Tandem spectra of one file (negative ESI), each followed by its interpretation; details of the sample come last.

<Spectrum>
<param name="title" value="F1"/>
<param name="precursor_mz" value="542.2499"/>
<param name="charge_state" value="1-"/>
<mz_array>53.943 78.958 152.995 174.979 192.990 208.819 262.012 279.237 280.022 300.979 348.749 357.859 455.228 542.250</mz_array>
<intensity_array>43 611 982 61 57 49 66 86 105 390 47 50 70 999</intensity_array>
<annotation>"" "O3P-" "" "C5H4O5P-" "" "" "" "" "" "" "" "" "" "precursor"</annotation>
</Spectrum>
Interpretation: [M+Na-2H]- of LPS 18:2, C24H44NO9P. This ion alone may not settle the call. It comes off at 537 s. Collision energy 40.

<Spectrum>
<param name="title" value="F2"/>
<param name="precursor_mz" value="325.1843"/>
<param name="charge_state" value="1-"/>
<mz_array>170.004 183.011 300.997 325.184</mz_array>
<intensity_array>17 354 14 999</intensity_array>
<annotation>"" "C8H7O3S-" "" "precursor"</annotation>
</Spectrum>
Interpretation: The ion is C18H29O3S-. Likely class: Benzene and substituted derivatives. It comes off at 538 s. Collision energy 40.

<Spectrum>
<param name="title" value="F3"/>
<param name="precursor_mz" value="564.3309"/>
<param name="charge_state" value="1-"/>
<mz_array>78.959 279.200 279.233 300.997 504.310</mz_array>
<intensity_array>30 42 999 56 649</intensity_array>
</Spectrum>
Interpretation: Fragments are those of a lysophosphatidylcholine. Mass fits LPC 18:2, C26H50NO7P, as [M+HCOO]-. It comes off at 538 s. Collision energy 40.

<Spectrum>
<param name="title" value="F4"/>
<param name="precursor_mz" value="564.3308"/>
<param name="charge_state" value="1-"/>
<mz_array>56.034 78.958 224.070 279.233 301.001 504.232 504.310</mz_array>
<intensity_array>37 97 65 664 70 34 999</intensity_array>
<annotation>"" "O3P-" "C14H10NO2-" "" "" "" ""</annotation>
</Spectrum>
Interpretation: Fragments are those of a lysophosphatidylcholine. Mass fits LPC 18:2, C26H50NO7P, as [M+HCOO]-. It comes off at 559 s. Collision energy 40.

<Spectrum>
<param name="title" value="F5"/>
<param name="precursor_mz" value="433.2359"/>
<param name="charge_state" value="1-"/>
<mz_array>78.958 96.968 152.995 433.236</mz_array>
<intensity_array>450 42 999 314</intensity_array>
<annotation>"O3P-" "H2O4P-" "C3H6O5P-" "precursor"</annotation>
</Spectrum>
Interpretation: The ion is C21H38O7P-. Likely class: Glycerophospholipids. It comes off at 560 s. Collision energy 40.

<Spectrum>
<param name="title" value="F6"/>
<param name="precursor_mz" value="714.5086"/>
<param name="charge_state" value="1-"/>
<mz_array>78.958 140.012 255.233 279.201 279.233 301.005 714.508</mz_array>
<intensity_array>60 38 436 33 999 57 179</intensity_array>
<annotation>"O3P-" "" "" "" "" "" "precursor"</annotation>
</Spectrum>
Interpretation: Head-group and chain ions give phosphatidylethanolamine: PE 16:0_18:2, C39H74NO8P, [M-H]-. It comes off at 563 s. Collision energy 40.

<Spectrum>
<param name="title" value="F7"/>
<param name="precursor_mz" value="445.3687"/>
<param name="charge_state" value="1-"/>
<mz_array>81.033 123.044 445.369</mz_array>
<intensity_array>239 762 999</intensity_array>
<annotation>"C5H5O-" "C7H7O2-" "precursor"</annotation>
</Spectrum>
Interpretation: Ion C29H49O3-, likely [M-H]- of C29H50O3; structure open. It comes off at 565 s. Collision energy 40.
Ranked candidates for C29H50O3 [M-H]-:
5-(2'-Oxotricosyl)Resorcinol, CCCCCCCCCCCCCCCCCCCCCC(=O)Cc1cc(O)cc(O)c1: 33%
not listed: 67%

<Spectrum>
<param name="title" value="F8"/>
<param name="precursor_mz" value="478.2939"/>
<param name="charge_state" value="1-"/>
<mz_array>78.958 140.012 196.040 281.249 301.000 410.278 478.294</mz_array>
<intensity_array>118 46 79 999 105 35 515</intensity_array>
<annotation>"O3P-" "C2H7NO4P-" "" "" "" "" "precursor"</annotation>
</Spectrum>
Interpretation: Fragments are those of a lysophosphatidylethanolamine. Mass fits LPE 18:1, C23H46NO7P, as [M-H]-. It comes off at 570 s. Collision energy 40.

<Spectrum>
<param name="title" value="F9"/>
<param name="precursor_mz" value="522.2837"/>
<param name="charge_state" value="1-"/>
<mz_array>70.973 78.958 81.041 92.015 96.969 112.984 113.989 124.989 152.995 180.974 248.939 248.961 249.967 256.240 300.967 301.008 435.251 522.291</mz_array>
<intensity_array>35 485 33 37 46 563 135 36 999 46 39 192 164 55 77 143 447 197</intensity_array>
<annotation>"" "O3P-" "" "" "H2O4P-" "" "" "" "C3H6O5P-" "" "" "" "" "" "" "" "C21H40O7P- (loss of C3H5NO2)" ""</annotation>
</Spectrum>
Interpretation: The ion is C24H45NO9P-. Likely class: Glycerophospholipids. It comes off at 578 s. Collision energy 40.

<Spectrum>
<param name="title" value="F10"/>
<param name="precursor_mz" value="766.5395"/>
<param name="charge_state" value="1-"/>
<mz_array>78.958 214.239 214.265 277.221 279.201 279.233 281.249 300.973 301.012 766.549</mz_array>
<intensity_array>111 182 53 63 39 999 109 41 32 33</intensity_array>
<annotation>"O3P-" "" "" "" "" "" "" "" "" ""</annotation>
</Spectrum>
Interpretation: Ion C43H77NO8P-, likely [M-H]- of C43H78NO8P; structure open. Likely class: Glycerophospholipids. It comes off at 595 s. Collision energy 40.

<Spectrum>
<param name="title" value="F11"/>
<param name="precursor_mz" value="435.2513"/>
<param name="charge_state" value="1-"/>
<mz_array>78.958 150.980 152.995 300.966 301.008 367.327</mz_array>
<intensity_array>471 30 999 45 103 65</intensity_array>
<annotation>"O3P-" "" "C3H6O5P-" "" "" ""</annotation>
</Spectrum>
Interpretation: The ion is C21H40O7P-. Likely class: Glycerophospholipids. It comes off at 606 s. Collision energy 40.

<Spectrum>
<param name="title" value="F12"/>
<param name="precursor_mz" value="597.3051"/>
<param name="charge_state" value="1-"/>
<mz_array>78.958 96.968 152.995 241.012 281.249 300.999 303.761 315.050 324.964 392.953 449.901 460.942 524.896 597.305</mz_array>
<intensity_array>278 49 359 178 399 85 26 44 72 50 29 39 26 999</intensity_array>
<annotation>"O3P-" "H2O4P-" "C3H6O5P-" "" "" "" "" "" "" "" "" "" "" "precursor"</annotation>
</Spectrum>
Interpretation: Lipid: LPI 18:1 (C27H51O12P, [M-H]-). Double-bond position and branching are not determined. It comes off at 610 s. Collision energy 40.

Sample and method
Sample origin: Triticum aestivum
Acquired on: Thermo Q Exactive HF-X Orbitrap
Strain: Zhengmai 7698
Method: negative polarity, C18
Extract: 80% methanol
Material: grain
Sample: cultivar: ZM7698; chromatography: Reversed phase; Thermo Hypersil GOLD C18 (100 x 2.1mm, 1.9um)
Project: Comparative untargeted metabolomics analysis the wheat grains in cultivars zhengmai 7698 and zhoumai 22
